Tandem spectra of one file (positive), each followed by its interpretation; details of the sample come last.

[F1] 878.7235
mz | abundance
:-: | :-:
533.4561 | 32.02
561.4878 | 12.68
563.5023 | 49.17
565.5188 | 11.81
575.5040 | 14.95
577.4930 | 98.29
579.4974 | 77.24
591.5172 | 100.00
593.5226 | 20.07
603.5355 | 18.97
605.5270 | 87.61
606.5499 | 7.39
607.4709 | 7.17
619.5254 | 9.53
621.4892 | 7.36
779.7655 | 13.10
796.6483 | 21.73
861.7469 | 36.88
Composition C56H96NO6+; not identified further. Estimated probability 0.96. RT = 587 s.
Annotated peaks: 796.6483 C50H86NO6+ (C6H10 lost) | 621.4892 C41H65O4+ | 607.4709 C40H63O4+ | 606.5499 C38H72NO4+ | 605.5270 C42H69O2+ | 603.5355 C39H71O4+ | 591.5172 C41H67O2+ | 579.4974 C36H67O5+ | 575.5040 C37H67O4+ | 565.5188 C36H69O4+ | 563.5023 C36H67O4+ | 561.4878 C36H65O4+ | 533.4561 C34H61O4+

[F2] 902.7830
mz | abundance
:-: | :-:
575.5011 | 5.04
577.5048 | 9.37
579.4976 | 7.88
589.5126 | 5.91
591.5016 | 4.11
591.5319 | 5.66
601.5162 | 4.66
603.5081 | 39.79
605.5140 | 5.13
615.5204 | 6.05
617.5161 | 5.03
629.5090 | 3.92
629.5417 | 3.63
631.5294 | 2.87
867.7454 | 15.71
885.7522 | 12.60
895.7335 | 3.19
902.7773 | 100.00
Composition C56H104NO7+; not identified further. Class: Glycerolipids. Estimated probability 0.98. RT = 575 s.
Annotated peaks: 902.7773 C56H104NO7+ (precursor) | 885.7522 C56H101O7+ (NH3 lost) | 867.7454 C56H99O6+ (H2O + NH3 lost) | 631.5294 C40H71O5+ | 617.5161 C39H69O5+ | 615.5204 C36H71O7+ | 591.5016 C37H67O5+ | 579.4976 C36H67O5+ | 577.5048 C33H69O7+ | 575.5011 C37H67O4+

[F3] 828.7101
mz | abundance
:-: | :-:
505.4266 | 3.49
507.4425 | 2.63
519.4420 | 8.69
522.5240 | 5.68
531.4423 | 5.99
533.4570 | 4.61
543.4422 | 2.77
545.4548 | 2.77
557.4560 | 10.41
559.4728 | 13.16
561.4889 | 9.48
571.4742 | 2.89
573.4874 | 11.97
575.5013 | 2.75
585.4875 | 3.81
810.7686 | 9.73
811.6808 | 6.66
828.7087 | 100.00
Composition C52H94NO6+; not identified further. Estimated probability 0.98. RT = 587 s.
Annotated peaks: 828.7087 C52H94NO6+ (precursor) | 811.6808 C52H91O6+ (NH3 lost) | 585.4875 C38H65O4+ | 575.5013 C37H67O4+ | 573.4874 C37H65O4+ | 571.4742 C37H63O4+ | 561.4889 C36H65O4+ | 559.4728 C36H63O4+ | 557.4560 C36H61O4+ | 545.4548 C35H61O4+ | 543.4422 C35H59O4+ | 533.4570 C34H61O4+ | 531.4423 C34H59O4+ | 522.5240 C34H68NO2+ | 519.4420 C33H59O4+ | 507.4425 C32H59O4+ | 505.4266 C32H57O4+

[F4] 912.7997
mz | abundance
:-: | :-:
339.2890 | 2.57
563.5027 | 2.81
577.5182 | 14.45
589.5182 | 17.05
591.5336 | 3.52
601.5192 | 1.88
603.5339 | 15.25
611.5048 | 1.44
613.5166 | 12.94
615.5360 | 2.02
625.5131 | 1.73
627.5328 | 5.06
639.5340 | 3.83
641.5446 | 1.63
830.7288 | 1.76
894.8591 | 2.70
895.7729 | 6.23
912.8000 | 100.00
[M+NH4]+ of TG 55:5, C58H102O6 (rule-based lipid annotation). RT = 633 s.
Annotated peaks: 912.8000 C58H106NO6+ (precursor) | 895.7729 C58H103O6+ (NH3 lost) | 830.7288 C52H96NO6+ (C6H10 lost) | 639.5340 C42H71O4+ | 627.5328 C41H71O4+ | 615.5360 C40H71O4+ | 613.5166 C40H69O4+ | 611.5048 C40H67O4+ | 603.5339 C39H71O4+ | 601.5192 C39H69O4+ | 591.5336 C38H71O4+ | 589.5182 C38H69O4+ | 577.5182 C37H69O4+ | 563.5027 C36H67O4+ | 339.2890 C21H39O3+

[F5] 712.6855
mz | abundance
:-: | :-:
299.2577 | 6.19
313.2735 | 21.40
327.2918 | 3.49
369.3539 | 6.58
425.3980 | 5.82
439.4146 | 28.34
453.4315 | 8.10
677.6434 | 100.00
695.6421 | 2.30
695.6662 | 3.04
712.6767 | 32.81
[M+NH4]+ of DG 16:0_25:0, C44H86O5 (rule-based lipid annotation). RT = 589 s.
Annotated peaks: 712.6767 C44H90NO5+ (precursor) | 677.6434 C44H85O4+ (H2O + NH3 lost) | 453.4315 C29H57O3+ | 439.4146 C28H55O3+ | 425.3980 C27H53O3+ | 369.3539 C27H45+ | 313.2735 C19H37O3+ | 299.2577 C18H35O3+

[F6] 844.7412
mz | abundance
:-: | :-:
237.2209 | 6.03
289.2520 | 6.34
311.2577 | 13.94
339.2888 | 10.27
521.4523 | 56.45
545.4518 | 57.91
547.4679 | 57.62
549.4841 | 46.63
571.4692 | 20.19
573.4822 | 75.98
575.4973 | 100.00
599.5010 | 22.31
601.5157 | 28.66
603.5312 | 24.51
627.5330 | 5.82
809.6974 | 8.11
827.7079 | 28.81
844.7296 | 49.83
Level 4: C53H98NO6+. RT = 604 s.
Annotated peaks: 627.5330 C41H71O4+ | 599.5010 C39H67O4+ | 339.2888 C21H39O3+ | 311.2577 C19H35O3+ | 289.2520 C20H33O+ | 237.2209 C16H29O+

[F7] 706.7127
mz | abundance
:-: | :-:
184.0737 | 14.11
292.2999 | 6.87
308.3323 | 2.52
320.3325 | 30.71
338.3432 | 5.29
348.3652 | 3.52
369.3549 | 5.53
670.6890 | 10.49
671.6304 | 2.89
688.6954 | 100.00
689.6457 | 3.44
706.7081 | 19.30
C46H92NO3+; most likely C46H91NO3 as [M+H]+. No structure assigned. Estimated probability 0.99. RT = 581 s.
Annotated peaks: 706.7081 C46H92NO3+ (precursor) | 688.6954 C46H90NO2+ (H2O lost) | 670.6890 C46H88NO+ (2 H2O lost) | 369.3549 C27H45+ | 338.3432 C22H44NO+ | 320.3325 C22H42N+ | 292.2999 C20H38N+

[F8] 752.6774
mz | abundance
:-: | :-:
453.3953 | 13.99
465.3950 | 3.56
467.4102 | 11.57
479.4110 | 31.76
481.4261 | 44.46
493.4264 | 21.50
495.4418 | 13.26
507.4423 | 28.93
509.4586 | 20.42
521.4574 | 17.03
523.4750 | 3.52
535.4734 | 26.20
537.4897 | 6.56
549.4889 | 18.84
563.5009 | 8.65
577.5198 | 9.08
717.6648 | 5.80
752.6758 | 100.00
Lipid: TG 43:1 (C46H86O6, [M+NH4]+). RT = 584 s.
Annotated peaks: 752.6758 C46H90NO6+ (precursor) | 717.6648 C46H87NO4+• | 577.5198 C37H69O4+ | 549.4889 C35H65O4+ | 537.4897 C34H65O4+ | 535.4734 C34H63O4+ | 523.4750 C33H63O4+ | 521.4574 C33H61O4+ | 509.4586 C32H61O4+ | 507.4423 C32H59O4+ | 495.4418 C31H59O4+ | 493.4264 C31H57O4+ | 481.4261 C30H57O4+ | 479.4110 C30H55O4+ | 467.4102 C29H55O4+ | 465.3950 C29H53O4+ | 453.3953 C28H53O4+

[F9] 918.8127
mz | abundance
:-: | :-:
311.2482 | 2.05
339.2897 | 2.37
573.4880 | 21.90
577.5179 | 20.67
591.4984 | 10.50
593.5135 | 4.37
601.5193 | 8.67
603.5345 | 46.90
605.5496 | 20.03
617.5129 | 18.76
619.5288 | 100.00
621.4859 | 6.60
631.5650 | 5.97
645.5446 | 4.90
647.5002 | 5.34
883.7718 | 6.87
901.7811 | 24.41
Composition C57H108NO7+; not identified further. Class: Glycerolipids. Estimated probability 0.99. RT = 593 s.
Annotated peaks: 883.7718 C57H103O6+ (H2O + NH3 lost) | 645.5446 C41H73O5+ | 631.5650 C41H75O4+ | 619.5288 C39H71O5+ | 617.5129 C39H69O5+ | 605.5496 C39H73O4+ | 603.5345 C39H71O4+ | 601.5193 C39H69O4+ | 593.5135 C37H69O5+ | 591.4984 C37H67O5+ | 577.5179 C37H69O4+ | 573.4880 C37H65O4+

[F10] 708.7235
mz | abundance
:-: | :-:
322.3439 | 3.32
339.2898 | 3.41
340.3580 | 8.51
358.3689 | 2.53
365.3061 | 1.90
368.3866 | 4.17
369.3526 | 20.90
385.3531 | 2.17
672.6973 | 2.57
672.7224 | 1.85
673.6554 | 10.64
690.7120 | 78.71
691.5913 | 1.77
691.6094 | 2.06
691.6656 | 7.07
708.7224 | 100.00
C46H94NO3+; most likely C46H93NO3 as [M+H]+. No structure assigned. Class: Sphingolipids. Estimated probability 0.97. RT = 586 s.
Annotated peaks: 708.7224 C46H94NO3+ (precursor) | 690.7120 C46H92NO2+ (H2O lost) | 369.3526 C27H45+ | 340.3580 C22H46NO+ | 339.2898 C21H39O3+

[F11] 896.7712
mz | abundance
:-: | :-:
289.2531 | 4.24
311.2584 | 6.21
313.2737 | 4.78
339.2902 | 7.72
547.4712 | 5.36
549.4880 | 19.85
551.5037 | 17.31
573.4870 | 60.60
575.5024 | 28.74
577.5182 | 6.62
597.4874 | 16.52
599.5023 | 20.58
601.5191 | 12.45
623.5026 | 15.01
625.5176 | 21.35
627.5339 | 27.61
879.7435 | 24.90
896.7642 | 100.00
triacylglycerol; TG 54:6; C57H98O6; [M+NH4]+. RT = 615 s.
Annotated peaks: 896.7642 C57H102NO6+ (precursor) | 879.7435 C57H99O6+ (NH3 lost) | 627.5339 C41H71O4+ | 625.5176 C41H69O4+ | 623.5026 C41H67O4+ | 601.5191 C39H69O4+ | 599.5023 C39H67O4+ | 597.4874 C39H65O4+ | 577.5182 C37H69O4+ | 575.5024 C37H67O4+ | 573.4870 C37H65O4+ | 551.5037 C35H67O4+ | 549.4880 C35H65O4+ | 547.4712 C35H63O4+ | 339.2902 C21H39O3+ | 313.2737 C19H37O3+ | 311.2584 C19H35O3+ | 289.2531 C20H33O+

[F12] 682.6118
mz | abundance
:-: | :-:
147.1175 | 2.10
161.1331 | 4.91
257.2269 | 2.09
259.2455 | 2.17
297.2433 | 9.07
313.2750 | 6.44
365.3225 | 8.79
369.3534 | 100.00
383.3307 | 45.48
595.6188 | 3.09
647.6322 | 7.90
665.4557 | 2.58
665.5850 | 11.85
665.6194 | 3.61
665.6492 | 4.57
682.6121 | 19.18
[M+NH4]+ of CE 18:2;O, C45H76O3. Estimated probability 0.94. RT = 576 s.
Annotated peaks: 682.6121 C45H80NO3+ (precursor) | 665.5850 C45H77O3+ (NH3 lost) | 383.3307 C27H43O+ | 369.3534 C27H45+ | 365.3225 C27H41+ | 313.2750 C19H37O3+ | 297.2433 C18H33O3+ | 161.1331 C12H17+

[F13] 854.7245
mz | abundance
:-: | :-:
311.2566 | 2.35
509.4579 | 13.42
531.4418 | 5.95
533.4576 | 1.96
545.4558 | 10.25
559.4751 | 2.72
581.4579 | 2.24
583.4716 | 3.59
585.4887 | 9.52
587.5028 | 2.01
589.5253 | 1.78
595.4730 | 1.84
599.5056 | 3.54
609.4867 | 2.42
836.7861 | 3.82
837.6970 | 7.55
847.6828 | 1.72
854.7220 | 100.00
triacylglycerol; TG 51:6; C54H92O6; [M+NH4]+. Sum composition; the individual chains are not resolved. RT = 595 s.
Annotated peaks: 854.7220 C54H96NO6+ (precursor) | 837.6970 C54H93O6+ (NH3 lost) | 609.4867 C40H65O4+ | 599.5056 C39H67O4+ | 595.4730 C39H63O4+ | 587.5028 C38H67O4+ | 585.4887 C38H65O4+ | 583.4716 C38H63O4+ | 581.4579 C38H61O4+ | 559.4751 C36H63O4+ | 545.4558 C35H61O4+ | 533.4576 C34H61O4+ | 531.4418 C34H59O4+ | 509.4579 C32H61O4+

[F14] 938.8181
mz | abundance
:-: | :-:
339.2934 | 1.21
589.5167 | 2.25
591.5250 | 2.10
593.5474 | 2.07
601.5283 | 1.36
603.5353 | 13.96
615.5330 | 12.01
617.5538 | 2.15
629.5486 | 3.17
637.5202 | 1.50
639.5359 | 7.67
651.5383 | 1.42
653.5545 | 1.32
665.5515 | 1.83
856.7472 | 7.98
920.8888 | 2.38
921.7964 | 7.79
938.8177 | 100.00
Composition C60H108NO6+; not identified further. Estimated probability 0.99. RT = 635 s.
Annotated peaks: 938.8177 C60H108NO6+ (precursor) | 921.7964 C60H105O6+ (NH3 lost) | 856.7472 C54H98NO6+ (C6H10 lost) | 665.5515 C44H73O4+ | 653.5545 C43H73O4+ | 651.5383 C43H71O4+ | 639.5359 C42H71O4+ | 637.5202 C42H69O4+ | 629.5486 C41H73O4+ | 617.5538 C40H73O4+ | 615.5330 C40H71O4+ | 603.5353 C39H71O4+ | 591.5250 C37H69NO4+• | 589.5167 C38H69O4+

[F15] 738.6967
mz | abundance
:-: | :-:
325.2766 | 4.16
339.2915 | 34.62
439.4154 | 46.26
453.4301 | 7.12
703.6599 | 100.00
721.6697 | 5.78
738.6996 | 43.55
Lipid: DG 18:1_25:0 (C46H88O5, [M+NH4]+). RT = 591 s.
Annotated peaks: 738.6996 C46H92NO5+ (precursor) | 721.6697 C46H89O5+ (NH3 lost) | 703.6599 C46H87O4+ (H2O + NH3 lost) | 453.4301 C29H57O3+ | 439.4154 C28H55O3+ | 339.2915 C21H39O3+ | 325.2766 C20H37O3+

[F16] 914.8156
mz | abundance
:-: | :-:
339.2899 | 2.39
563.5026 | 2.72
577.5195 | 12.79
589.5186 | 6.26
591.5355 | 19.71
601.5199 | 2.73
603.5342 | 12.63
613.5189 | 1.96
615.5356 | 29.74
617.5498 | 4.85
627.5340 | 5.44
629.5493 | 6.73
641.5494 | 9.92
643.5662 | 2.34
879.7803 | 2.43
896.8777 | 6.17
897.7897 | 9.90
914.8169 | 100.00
[M+NH4]+ of TG 55:4, C58H104O6 (rule-based lipid annotation). RT = 638 s.
Annotated peaks: 914.8169 C58H108NO6+ (precursor) | 897.7897 C58H105O6+ (NH3 lost) | 879.7803 C58H103O5+ (H2O + NH3 lost) | 643.5662 C42H75O4+ | 641.5494 C42H73O4+ | 629.5493 C41H73O4+ | 627.5340 C41H71O4+ | 617.5498 C40H73O4+ | 615.5356 C40H71O4+ | 613.5189 C40H69O4+ | 603.5342 C39H71O4+ | 601.5199 C39H69O4+ | 591.5355 C38H71O4+ | 589.5186 C38H69O4+ | 577.5195 C37H69O4+ | 563.5026 C36H67O4+ | 339.2899 C21H39O3+

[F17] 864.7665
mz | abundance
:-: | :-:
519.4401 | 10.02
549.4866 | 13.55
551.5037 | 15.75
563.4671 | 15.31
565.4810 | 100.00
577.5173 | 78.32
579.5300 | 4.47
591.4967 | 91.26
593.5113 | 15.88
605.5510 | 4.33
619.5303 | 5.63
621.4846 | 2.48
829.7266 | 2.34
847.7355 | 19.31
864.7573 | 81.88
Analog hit: TG 49:1 | [M+NH4]+ | delta +27.9949 | +CO. So [M+NH4]+ of C53H98O7. The formula is firmer than the structure. RT = 575 s.
Annotated peaks: 619.5303 C39H71O5+ | 591.4967 C37H67O5+ | 577.5173 C37H69O4+ | 565.4810 C35H65O5+ | 563.4671 C35H63O5+ | 551.5037 C35H67O4+ | 549.4866 C35H65O4+

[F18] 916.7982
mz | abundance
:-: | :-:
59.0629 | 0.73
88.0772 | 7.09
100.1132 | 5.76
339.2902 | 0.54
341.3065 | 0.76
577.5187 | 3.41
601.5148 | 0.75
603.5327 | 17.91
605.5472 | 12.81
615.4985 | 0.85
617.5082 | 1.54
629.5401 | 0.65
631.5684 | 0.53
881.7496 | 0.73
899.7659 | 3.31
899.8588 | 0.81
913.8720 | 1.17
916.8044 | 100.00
Composition C57H106NO7+; not identified further. Class: Glycerolipids. Estimated probability 0.91. RT = 615 s.
Annotated peaks: 916.8044 C57H106NO7+ (precursor) | 615.4985 C39H67O5+ | 603.5327 C39H71O4+ | 577.5187 C37H69O4+ | 341.3065 C21H41O3+

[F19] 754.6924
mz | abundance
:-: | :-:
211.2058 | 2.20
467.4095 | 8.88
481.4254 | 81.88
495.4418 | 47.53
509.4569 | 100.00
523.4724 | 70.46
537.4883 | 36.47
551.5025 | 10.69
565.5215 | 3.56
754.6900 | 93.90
[M+NH4]+ of TG 43:0, C46H88O6 (rule-based lipid annotation). RT = 594 s.
Annotated peaks: 754.6900 C46H92NO6+ (precursor) | 551.5025 C35H67O4+ | 537.4883 C34H65O4+ | 523.4724 C33H63O4+ | 509.4569 C32H61O4+ | 495.4418 C31H59O4+ | 481.4254 C30H57O4+ | 467.4095 C29H55O4+

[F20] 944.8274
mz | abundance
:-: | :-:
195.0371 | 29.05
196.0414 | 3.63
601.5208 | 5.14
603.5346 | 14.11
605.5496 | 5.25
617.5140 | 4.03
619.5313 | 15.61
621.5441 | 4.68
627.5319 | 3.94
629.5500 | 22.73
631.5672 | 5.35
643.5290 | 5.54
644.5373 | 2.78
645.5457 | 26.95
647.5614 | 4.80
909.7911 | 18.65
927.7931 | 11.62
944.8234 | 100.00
Composition C59H110NO7+; not identified further. Estimated probability 0.96. RT = 588 s.
Annotated peaks: 944.8234 C59H110NO7+ (precursor) | 909.7911 C59H105O6+ (H2O + NH3 lost) | 647.5614 C41H75O5+ | 645.5457 C41H73O5+ | 643.5290 C41H71O5+ | 631.5672 C41H75O4+ | 629.5500 C41H73O4+ | 621.5441 C39H73O5+ | 619.5313 C39H71O5+ | 617.5140 C39H69O5+ | 605.5496 C39H73O4+ | 603.5346 C39H71O4+ | 601.5208 C39H69O4+

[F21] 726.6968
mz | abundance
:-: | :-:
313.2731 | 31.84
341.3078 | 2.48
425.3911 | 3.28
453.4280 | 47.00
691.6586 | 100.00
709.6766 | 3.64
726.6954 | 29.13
Fragments are those of a diacylglycerol. Mass fits DG 16:0_26:0, C45H88O5, as [M+NH4]+. RT = 599 s.
Annotated peaks: 726.6954 C45H92NO5+ (precursor) | 691.6586 C45H87O4+ (H2O + NH3 lost) | 313.2731 C19H37O3+

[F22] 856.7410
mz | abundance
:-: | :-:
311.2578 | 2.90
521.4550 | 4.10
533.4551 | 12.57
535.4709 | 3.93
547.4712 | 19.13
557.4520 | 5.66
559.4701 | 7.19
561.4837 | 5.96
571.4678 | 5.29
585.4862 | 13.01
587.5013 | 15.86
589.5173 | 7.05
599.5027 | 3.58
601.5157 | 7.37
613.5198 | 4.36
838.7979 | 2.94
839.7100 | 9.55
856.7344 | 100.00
[M+NH4]+ of TG 51:5, C54H94O6 (rule-based lipid annotation). RT = 605 s.
Annotated peaks: 856.7344 C54H98NO6+ (precursor) | 839.7100 C54H95O6+ (NH3 lost) | 613.5198 C40H69O4+ | 599.5027 C39H67O4+ | 589.5173 C38H69O4+ | 587.5013 C38H67O4+ | 585.4862 C38H65O4+ | 559.4701 C36H63O4+ | 547.4712 C35H63O4+ | 535.4709 C34H63O4+ | 533.4551 C34H61O4+ | 521.4550 C33H61O4+ | 311.2578 C19H35O3+

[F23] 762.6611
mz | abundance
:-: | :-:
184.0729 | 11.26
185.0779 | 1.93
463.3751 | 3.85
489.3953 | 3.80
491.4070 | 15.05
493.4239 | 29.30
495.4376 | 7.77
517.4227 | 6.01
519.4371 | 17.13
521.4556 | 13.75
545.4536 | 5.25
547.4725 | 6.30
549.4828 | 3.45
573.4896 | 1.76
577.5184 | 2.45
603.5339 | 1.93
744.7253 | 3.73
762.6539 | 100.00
[M+NH4]+ of TG 44:3, C47H84O6 (rule-based lipid annotation). RT = 571 s.
Annotated peaks: 762.6539 C47H88NO6+ (precursor) | 603.5339 C39H71O4+ | 577.5184 C37H69O4+ | 573.4896 C37H65O4+ | 547.4725 C35H63O4+ | 521.4556 C33H61O4+ | 493.4239 C31H57O4+ | 489.3953 C31H53O4+

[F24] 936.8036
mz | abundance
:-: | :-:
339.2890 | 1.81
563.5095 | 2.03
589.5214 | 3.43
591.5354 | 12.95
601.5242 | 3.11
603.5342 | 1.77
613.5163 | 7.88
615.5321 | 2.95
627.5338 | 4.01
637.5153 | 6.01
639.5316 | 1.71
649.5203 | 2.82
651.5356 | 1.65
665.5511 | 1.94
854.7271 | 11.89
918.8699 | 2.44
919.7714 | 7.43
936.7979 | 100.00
Composition C60H106NO6+; not identified further. Estimated probability 0.99. RT = 622 s.
Annotated peaks: 936.7979 C60H106NO6+ (precursor) | 919.7714 C60H103O6+ (NH3 lost) | 854.7271 C54H96NO6+ (C6H10 lost) | 665.5511 C44H73O4+ | 651.5356 C43H71O4+ | 649.5203 C43H69O4+ | 627.5338 C41H71O4+ | 603.5342 C39H71O4+ | 591.5354 C38H71O4+ | 589.5214 C38H69O4+ | 563.5095 C39H65NO+• | 339.2890 C21H39O3+

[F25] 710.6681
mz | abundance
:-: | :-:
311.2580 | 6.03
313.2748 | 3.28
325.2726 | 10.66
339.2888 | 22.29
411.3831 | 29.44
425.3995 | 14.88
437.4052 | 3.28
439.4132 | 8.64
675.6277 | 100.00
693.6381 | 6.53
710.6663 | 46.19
Lipid: DG 41:1 (C44H84O5, [M+NH4]+). Sum composition; the individual chains are not resolved. RT = 571 s.
Annotated peaks: 710.6663 C44H88NO5+ (precursor) | 693.6381 C44H85O5+ (NH3 lost) | 675.6277 C44H83O4+ (H2O + NH3 lost) | 439.4132 C28H55O3+ | 425.3995 C27H53O3+ | 411.3831 C26H51O3+ | 339.2888 C21H39O3+ | 325.2726 C20H37O3+ | 311.2580 C19H35O3+

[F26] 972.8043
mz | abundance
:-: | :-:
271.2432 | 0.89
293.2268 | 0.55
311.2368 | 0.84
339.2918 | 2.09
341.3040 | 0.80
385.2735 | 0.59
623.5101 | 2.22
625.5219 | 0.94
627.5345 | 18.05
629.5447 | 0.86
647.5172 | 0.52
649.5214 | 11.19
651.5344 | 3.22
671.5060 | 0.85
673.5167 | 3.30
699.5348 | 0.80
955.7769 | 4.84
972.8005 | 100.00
triacylglycerol; TG 60:10; C63H102O6; [M+NH4]+. RT = 620 s.
Annotated peaks: 972.8005 C63H106NO6+ (precursor) | 955.7769 C63H103O6+ (NH3 lost) | 699.5348 C47H71O4+ | 673.5167 C45H69O4+ | 671.5060 C45H67O4+ | 651.5344 C43H71O4+ | 649.5214 C43H69O4+ | 627.5345 C41H71O4+ | 625.5219 C41H69O4+ | 341.3040 C21H41O3+ | 339.2918 C21H39O3+ | 311.2368 C22H31O+ | 271.2432 C20H31+

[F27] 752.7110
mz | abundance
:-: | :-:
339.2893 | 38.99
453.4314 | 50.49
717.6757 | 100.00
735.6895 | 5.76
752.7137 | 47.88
DG 18:1_26:0, C47H90O5, [M+NH4]+; diacylglycerol by its class-specific fragments. Double-bond positions are not determined. RT = 601 s.
Annotated peaks: 752.7137 C47H94NO5+ (precursor) | 735.6895 C47H91O5+ (NH3 lost) | 717.6757 C47H89O4+ (H2O + NH3 lost) | 453.4314 C29H57O3+ | 339.2893 C21H39O3+

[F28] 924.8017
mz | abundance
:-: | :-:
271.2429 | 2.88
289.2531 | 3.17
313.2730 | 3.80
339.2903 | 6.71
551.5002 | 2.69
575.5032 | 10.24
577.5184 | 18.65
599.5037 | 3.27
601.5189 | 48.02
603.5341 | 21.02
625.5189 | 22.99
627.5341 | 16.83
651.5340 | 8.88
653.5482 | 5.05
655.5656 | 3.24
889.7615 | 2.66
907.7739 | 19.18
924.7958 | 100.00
triacylglycerol; TG 56:6; C59H102O6; [M+NH4]+. Only the total of carbons and double bonds is known. RT = 628 s.
Annotated peaks: 924.7958 C59H106NO6+ (precursor) | 907.7739 C59H103O6+ (NH3 lost) | 889.7615 C59H101O5+ (H2O + NH3 lost) | 655.5656 C43H75O4+ | 653.5482 C43H73O4+ | 651.5340 C43H71O4+ | 627.5341 C41H71O4+ | 625.5189 C41H69O4+ | 603.5341 C39H71O4+ | 601.5189 C39H69O4+ | 599.5037 C39H67O4+ | 577.5184 C37H69O4+ | 575.5032 C37H67O4+ | 339.2903 C21H39O3+ | 313.2730 C19H37O3+ | 289.2531 C20H33O+ | 271.2429 C20H31+

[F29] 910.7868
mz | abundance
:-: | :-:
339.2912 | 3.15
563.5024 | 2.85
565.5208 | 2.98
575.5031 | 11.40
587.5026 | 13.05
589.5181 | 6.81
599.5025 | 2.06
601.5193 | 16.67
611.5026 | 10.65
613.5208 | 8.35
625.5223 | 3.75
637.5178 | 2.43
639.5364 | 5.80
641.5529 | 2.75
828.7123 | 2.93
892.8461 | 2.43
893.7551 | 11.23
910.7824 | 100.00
Composition C58H104NO6+; not identified further. Estimated probability 0.99. RT = 620 s.
Annotated peaks: 910.7824 C58H104NO6+ (precursor) | 828.7123 C52H94NO6+ (C6H10 lost) | 641.5529 C42H73O4+ | 639.5364 C42H71O4+ | 637.5178 C42H69O4+ | 625.5223 C41H69O4+ | 613.5208 C40H69O4+ | 611.5026 C40H67O4+ | 601.5193 C39H69O4+ | 599.5025 C39H67O4+ | 589.5181 C38H69O4+ | 587.5026 C38H67O4+ | 575.5031 C37H67O4+ | 565.5208 C36H69O4+ | 563.5024 C36H67O4+ | 339.2912 C21H39O3+

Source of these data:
Sample origin: Homo sapiens
Strain: Huh-7
Material: cultured liver cells
Method: positive mode QTOF
Title: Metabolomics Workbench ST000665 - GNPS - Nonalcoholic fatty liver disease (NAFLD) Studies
